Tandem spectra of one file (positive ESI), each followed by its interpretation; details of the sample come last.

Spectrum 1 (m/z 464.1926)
112.0765	3
137.0607	15	C8H9O2+
138.0641	1
143.0506	2
151.0997	1
161.0605	1
171.0454	3
175.0774	4	C11H11O2+
203.0718	89	C12H11O3+
204.0753	12
205.0801	1
288.1611	100	C17H22NO3+
289.1641	23
290.1678	3
464.1936	3	precursor
-> C23H30NO9+; most likely C23H29NO9 as [M+H]+. No structure assigned. Class: Organooxygen compounds. Observed at 242 s.
Chance of each structure for C23H29NO9 [M+H]+: COc1cc(C=CC=CC(=O)N2CCCCC2)ccc1OC1OC(C(=O)O)C(O)C(O)C1O (in silico) (0.21); COc1ccc(C=CC=CC(=O)N2CCCCC2)cc1OC1OC(C(=O)O)C(O)C(O)C1O (in silico) (0.03); not listed (0.76)

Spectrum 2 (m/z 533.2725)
135.1174	5	C10H15+
161.1348	5
175.1485	5	C13H19+
199.0247	20	C8H7O6+
217.0271	6
355.1946	5
357.2399	100	C21H34NaO3+
358.2450	18
359.2189	16
360.2249	6
533.2676	16
-> C27H42NaO9+; most likely C27H42O9 as [M+Na]+. No structure assigned. Observed at 301 s.

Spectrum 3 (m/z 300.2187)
81.0713	5	C6H9+
85.0289	100	C4H5O2+
86.0329	3
91.0535	4
93.0688	3
105.0703	4
119.0876	4
121.0664	3
131.0844	6
135.1186	3
139.1131	12	C9H15O+
141.1268	3
144.1033	15	C7H14NO2+
145.1037	7
156.0875	4
157.0526	5
157.1239	9	C9H17O2+
163.0365	5
200.2022	7	C12H26NO+
241.1458	8	C13H21O4+
243.1564	5
-> Fragments are those of a acylcarnitine. Mass fits CAR 9:1, C16H29NO4, as [M+H]+. Double-bond position and branching are not determined. Observed at 255 s.

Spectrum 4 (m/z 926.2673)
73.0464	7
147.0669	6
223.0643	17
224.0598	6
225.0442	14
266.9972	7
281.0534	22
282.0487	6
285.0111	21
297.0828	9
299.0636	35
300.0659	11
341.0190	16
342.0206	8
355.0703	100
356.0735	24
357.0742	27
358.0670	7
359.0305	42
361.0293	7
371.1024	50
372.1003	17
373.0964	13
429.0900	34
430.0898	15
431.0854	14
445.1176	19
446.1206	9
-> Unknown. Observed at 665 s.

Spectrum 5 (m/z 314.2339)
73.0296	2
83.0854	1
84.0806	1
85.0287	100	C4H5O2+
86.0322	5
93.0728	1
97.0655	1
107.0859	1
109.1023	6	C8H13+
110.1046	1
129.0774	1
135.1175	3
144.1040	12
145.0208	1
145.1053	1
149.0626	1
153.1288	8	C10H17O+
154.1313	1
157.0509	13	C7H9O4+
171.1395	5	C10H19O2+
255.1603	19	C14H23O4+
256.1631	3
314.2340	22	precursor
-> [M+H]+ of CAR 10:1, C17H31NO4 (rule-based lipid annotation). Observed at 271 s.

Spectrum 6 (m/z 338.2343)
79.0549	8	C6H7+
81.0703	8	C6H9+
85.0281	100	C4H5O2+
91.0525	13
93.0706	35	C7H9+
95.0850	9	C7H11+
105.0685	10
107.0869	24	C8H11+
117.0713	4
119.0859	3
121.1018	7	C9H13+
129.0751	4
131.0861	9	C10H11+
133.1024	10	C10H13+
135.0788	4
135.1184	51	C10H15+
136.1189	6
144.1021	29	C7H14NO2+
145.1008	4
149.1331	18	C11H17+
150.1365	5
157.0500	16	C7H9O4+
159.1195	16
177.1283	10	C12H17O+
203.1440	9	C14H19O+
219.1757	43	C15H23O+
220.1764	3
338.2336	53	precursor
-> The ion is C19H32NO4+. Observed at 279 s.

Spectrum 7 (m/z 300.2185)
69.0702	4
85.0288	100	C4H5O2+
86.0329	4
93.0698	1
95.0865	2
97.0654	2
103.0398	1
111.1179	8	C8H15+
112.1212	1
121.1007	1
129.0777	2
139.1128	17	C9H15O+
140.1178	2
144.1026	11	C7H14NO2+
145.1078	1
157.1222	2
171.0660	5	C8H11O4+
172.0702	1
241.1449	16	C13H21O4+
242.1476	2
300.2180	21	precursor
-> acylcarnitine; CAR 9:1; C16H29NO4; [M+H]+. Observed at 240 s.

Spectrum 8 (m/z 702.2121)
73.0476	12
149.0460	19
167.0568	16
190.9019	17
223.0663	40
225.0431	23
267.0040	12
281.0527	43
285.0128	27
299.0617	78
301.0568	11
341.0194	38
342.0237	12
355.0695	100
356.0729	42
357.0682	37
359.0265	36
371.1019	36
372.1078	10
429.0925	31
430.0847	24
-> No confident match or formula. Observed at 577 s.

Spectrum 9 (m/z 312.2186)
81.0701	9	C6H9+
85.0291	100	C4H5O2+
86.0325	7
91.0532	6
93.0691	6
105.0681	4
109.1019	12	C8H13+
121.1014	6	C9H13+
123.1149	7
129.0725	4
131.0882	6
133.1021	9	C10H13+
144.1038	20	C7H14NO2+
149.0611	8	C9H9O2+
151.1118	9	C10H15O+
161.1352	4
170.1075	4
201.0912	4
253.1427	12
255.1099	4
278.0942	3
310.1990	3
312.2158	23	precursor
-> acylcarnitine; CAR 10:2; C17H29NO4; [M+H]+. Double-bond position and branching are not determined. Observed at 257 s.

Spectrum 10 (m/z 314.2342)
67.0545	2
69.0695	2
81.0701	4	C6H9+
85.0285	100	C4H5O2+
86.0326	5
95.0862	4	C7H11+
97.0652	2
98.9758	2
105.0705	3
107.0860	4	C8H11+
109.1018	14	C8H13+
111.1174	4	C8H15+
119.0847	2
131.0867	3
133.1011	3
135.1181	4	C10H15+
144.1030	12	C7H14NO2+
147.1185	2
149.0604	2
151.1139	3
153.1279	10	C10H17O+
159.1181	3
161.1333	2
253.1440	4
255.1595	8	C14H23O4+
281.2260	3
312.2187	6
314.2329	15	precursor
-> CAR 10:1, C17H31NO4, [M+H]+; acylcarnitine by its class-specific fragments. The chain is known only by its carbons and double bonds. Observed at 265 s.

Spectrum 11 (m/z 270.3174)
102.1289	3	C6H16N+
114.1278	1
184.2077	4	C12H26N+
186.2235	32	C12H28N+
187.2258	6
270.3172	100	precursor
-> The ion is C18H40N+. Class: Organonitrogen compounds. Observed at 372 s.

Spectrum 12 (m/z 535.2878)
136.9233	2
149.1362	2
161.1350	4
162.1033	2
163.0120	2
199.0230	9	C6H8NaO6+
215.1771	3
217.0307	13
245.1895	2
303.2374	2
339.2026	2
339.2652	2
341.2547	2
344.2252	2
357.1683	3
357.2043	4
357.2411	5	C21H34NaO3+
357.2794	7
358.1708	2
358.2454	2
359.1768	3
359.2567	100	C21H36NaO3+
360.2582	20
361.2318	3
377.1635	2
377.2657	3
533.2760	3
535.2886	73	precursor
-> C27H44NaO9+; most likely C27H44O9 as [M+Na]+. No structure assigned. Class: Steroids and steroid derivatives. Observed at 288 s.
Chance of each structure for C27H44O9 [M+Na]+: Pregnanetriol 3a-O-b-glucuronide, CC(O)C1(O)CCC2C3CCC4CC(OC5OC(C(=O)O)C(O)C(O)C5O)CCC4(C)C3CCC21C (0.09); CC(O)C1CCC2C3CC(O)C4CC(OC5OC(C(=O)O)C(O)C(O)C5O)CCC4(C)C3CCC12C (0.04); not listed (0.87)

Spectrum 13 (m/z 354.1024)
84.0808	2
86.0972	4
112.0764	5	C6H10NO+
115.0551	4	C9H7+
123.0450	14	C7H7O2+
133.0657	7	C9H9O+
137.0849	3
143.0502	7	C10H7O+
144.0576	2
147.0455	10	C9H7O2+
150.0939	1
151.1001	8
152.1081	8	C9H14NO+
153.1097	1
160.0539	2
161.0607	16	C10H9O2+
162.0671	3
171.0461	11	C11H7O2+
188.0486	2
189.0563	100	C11H9O3+
190.0598	13
191.0629	1
269.0132	2
272.1290	2
273.1354	2
274.1455	55	C16H20NO3+
275.1498	9
354.1021	4	precursor
-> C16H20NO6S+; most likely C16H19NO6S as [M+H]+. No structure assigned. Observed at 244 s.
Chance of each structure for C16H19NO6S [M+H]+: O=C(C=CC=Cc1ccc(O)c(OS(=O)(=O)O)c1)N1CCCCC1 (in silico) (0.08); O=C(C=CC=Cc1ccc(OS(=O)(=O)O)c(O)c1)N1CCCCC1 (in silico) (0.07); not listed (0.85)

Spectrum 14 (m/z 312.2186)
60.0819	2
81.0696	8	C6H9+
85.0284	100	C4H5O2+
86.0321	7
95.0496	8	C6H7O+
95.0866	2
105.0331	2
107.0861	2
123.1173	4
129.0789	3
135.1172	2
144.1026	10	C7H14NO2+
149.0611	2
151.0952	2
151.1139	6
153.1287	2
227.1194	4
253.1459	10	C14H21O4+
255.1140	2
312.2180	13	precursor
-> CAR 10:2, C17H29NO4, [M+H]+; acylcarnitine by its class-specific fragments. Double-bond position and branching are not determined. Observed at 268 s.

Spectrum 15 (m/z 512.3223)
95.0860	2
133.1028	5	C10H13+
135.1192	5
141.0197	4	C6H5O4+
147.1175	9	C11H15+
149.1336	3
159.0295	2
161.1334	7	C12H17+
162.1370	3
163.1504	6
165.1282	3
173.1376	6
175.1526	3
187.1468	4
189.1633	3
199.1514	2
201.1652	7	C15H21+
202.1703	4
219.1787	2
227.1822	5	C17H23+
257.2294	11	C19H29+
283.2434	100	C21H31+
284.2478	26
285.2487	3
301.2542	77	C21H33O+
302.2568	19
303.2572	3
341.2483	28
-> C27H46NO8+; most likely C27H42O8 as [M+NH4]+. No structure assigned. Class: Steroids and steroid derivatives. Observed at 335 s.
Chance of each structure for C27H42O8 [M+NH4]+: CC(=O)C1CCC2C3CCC4CC(OC5OC(C(=O)O)C(O)C(O)C5O)CCC4(C)C3CCC12C (in silico) (0.19); not listed (0.81)

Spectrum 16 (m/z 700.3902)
95.0862	2
98.0602	2
109.1021	2
121.1015	1
126.0557	16	C6H8NO2+
127.0580	2
135.1180	5	C10H15+
138.0559	63	C7H8NO2+
139.0592	4
144.0667	16	C6H10NO3+
149.1323	4
161.1336	2
163.1495	3
168.0668	45	C8H10NO3+
169.0708	3
175.1492	2
186.0772	47	C8H12NO4+
187.0811	6
189.1656	4
203.1817	3
204.0882	100	C8H14NO5+
205.0911	9
206.0916	2
215.1810	2
222.0983	7	C8H16NO6+
229.1947	2
285.2592	31	C21H33+
286.2631	9
-> The ion is C35H58NO13+. Class: Steroids and steroid derivatives. Observed at 262 s.

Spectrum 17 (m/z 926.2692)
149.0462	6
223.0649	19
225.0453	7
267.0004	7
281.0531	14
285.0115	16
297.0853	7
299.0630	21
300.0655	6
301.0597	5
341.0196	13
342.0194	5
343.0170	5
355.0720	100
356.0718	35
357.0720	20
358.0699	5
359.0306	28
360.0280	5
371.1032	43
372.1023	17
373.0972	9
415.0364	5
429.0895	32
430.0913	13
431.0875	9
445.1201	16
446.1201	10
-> Unassigned. Observed at 663 s.

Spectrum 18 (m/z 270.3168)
85.1013	2	C6H13+
102.1288	4	C6H16N+
184.2096	5
186.2228	30	C12H28N+
187.2254	6
270.3175	100	precursor
-> The ion is C18H40N+. Class: Organonitrogen compounds. Observed at 728 s.

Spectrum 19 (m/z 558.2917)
141.0185	10	C6H5O4+
149.1340	6	C11H17+
159.0308	8	C6H7O5+
182.0508	35
194.0510	21
241.1601	4	C17H21O+
243.1755	8	C17H23O+
250.1138	82
251.1166	10
269.1913	12	C19H25O+
271.2071	9	C19H27O+
283.2044	7
287.2032	8	C19H27O2+
293.1940	8
299.2007	18	C20H27O2+
311.2034	31
312.2060	6
317.2122	7	C20H29O3+
329.2126	90	C21H29O3+
330.2168	21
331.2171	5
345.2076	4	C21H29O4+
347.2232	100	C21H31O4+
348.2258	20
349.2302	4
365.2362	13	C21H33O5+
382.1572	8
387.2166	20
-> C27H44NO11+; most likely C27H40O11 as [M+NH4]+. No structure assigned. Class: Steroids and steroid derivatives. Observed at 248 s.
Chance of each structure for C27H40O11 [M+NH4]+: CC12CCC(OC3OC(C(=O)O)C(O)C(O)C3O)CC1CCC1C2C(=O)CC2(C)C1CCC2(O)C(=O)CO (0.30); CC12CCC(O)CC1CCC1C2C(=O)CC2(C)C1CCC2(O)C(=O)COC1OC(C(=O)O)C(O)C(O)C1O (0.19); not listed (0.51)

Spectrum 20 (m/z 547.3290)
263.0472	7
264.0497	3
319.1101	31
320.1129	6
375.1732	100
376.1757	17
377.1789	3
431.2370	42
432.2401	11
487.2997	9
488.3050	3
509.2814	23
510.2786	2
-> Not annotated. Observed at 470 s.

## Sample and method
Organism or sample type: Homo sapiens
Mass spectrometer: maXis
Clinical group: pregnant
Method: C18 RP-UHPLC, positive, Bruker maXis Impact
Treatment: before probiotic supplement
Material: urine
Project: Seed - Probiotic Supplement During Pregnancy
